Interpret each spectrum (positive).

MsmsSpectrum(spectrum_id="S1", z="1+", selected_ion_mz=704.0511, peaks=[(166.051,6),(195.009,7),(299.013,7),(316.979,6),(323.066,9),(365.234,6),(374.379,6),(410.062,12),(440.904,5),(441.482,7),(460.965,6),(465.949,7),(514.311,8),(518.278,9),(549.701,5),(549.930,8,"C8H6F2N3O23+"),(567.950,5),(574.553,5),(588.238,6),(607.527,8),(617.669,6),(626.832,6),(627.028,6),(642.103,5),(643.934,14),(644.008,100,"C15H16F2N3O23+"),(645.009,17),(662.020,6,"C17H19F3NO23+")])
Call: Level 4: C18H20F3N3O23 | [M+H]+. RT = 3.4 min

MsmsSpectrum(spectrum_id="S2", z="1+", selected_ion_mz=663.4538, peaks=[(77.056,2),(99.077,6),(108.081,6),(117.087,18),(137.102,7),(175.131,3),(176.133,3),(204.158,4),(234.177,5),(319.229,3),(337.107,2),(366.840,2),(383.135,6),(384.137,3),(425.307,3),(439.204,17,"C26H32O4P+"),(495.264,22,"C30H40O4P+"),(496.269,10),(551.331,24,"C34H48O4P+"),(552.337,13),(553.332,2),(607.390,44,"C38H56O4P+"),(608.398,20),(608.491,3),(609.391,10),(657.482,2),(661.463,4),(663.454,100,"C42H64O4P+ (precursor)")])
Call: Formula C42H63O4P, ion [M+H]+. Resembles Tris(2,4-di-tert-butylphenyl)phosphate (CC(C)(C)c1ccc(OP(=O)(Oc2ccc(C(C)(C)C)cc2C(C)(C)C)Oc2ccc(C(C)(C)C)cc2C(C)(C)C)c(C(C)(C)C)c1) but not peak for peak; possibly an isomer. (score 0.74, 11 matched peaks). RT = 6.3 min

MsmsSpectrum(spectrum_id="S3", z="1+", selected_ion_mz=663.4548, peaks=[(99.075,1),(108.081,2),(117.088,6),(118.091,1),(146.113,1),(175.131,7),(204.159,1),(233.174,4),(307.105,3),(327.078,6),(349.260,1),(363.171,2),(383.139,5,"C22H24O4P+"),(384.141,2),(439.204,9,"C26H32O4P+"),(440.204,5),(441.210,2),(495.267,34,"C30H40O4P+"),(496.269,13),(497.272,6),(551.227,1),(551.326,46,"C34H48O4P+"),(552.333,18),(553.338,5),(607.391,55,"C38H56O4P+"),(608.397,24),(609.395,6),(663.454,100,"C42H64O4P+ (precursor)")])
Call: Neutral formula C42H63O4P ([M+H]+); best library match Tris(2,4-di-tert-butylphenyl)phosphate, SMILES CC(C)(C)c1ccc(OP(=O)(Oc2ccc(C(C)(C)C)cc2C(C)(C)C)Oc2ccc(C(C)(C)C)cc2C(C)(C)C)c(C(C)(C)C)c1. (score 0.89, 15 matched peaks). RT = 6.3 min

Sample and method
MS platform: maXis
Run type: blank
Title: DrugMetabolism
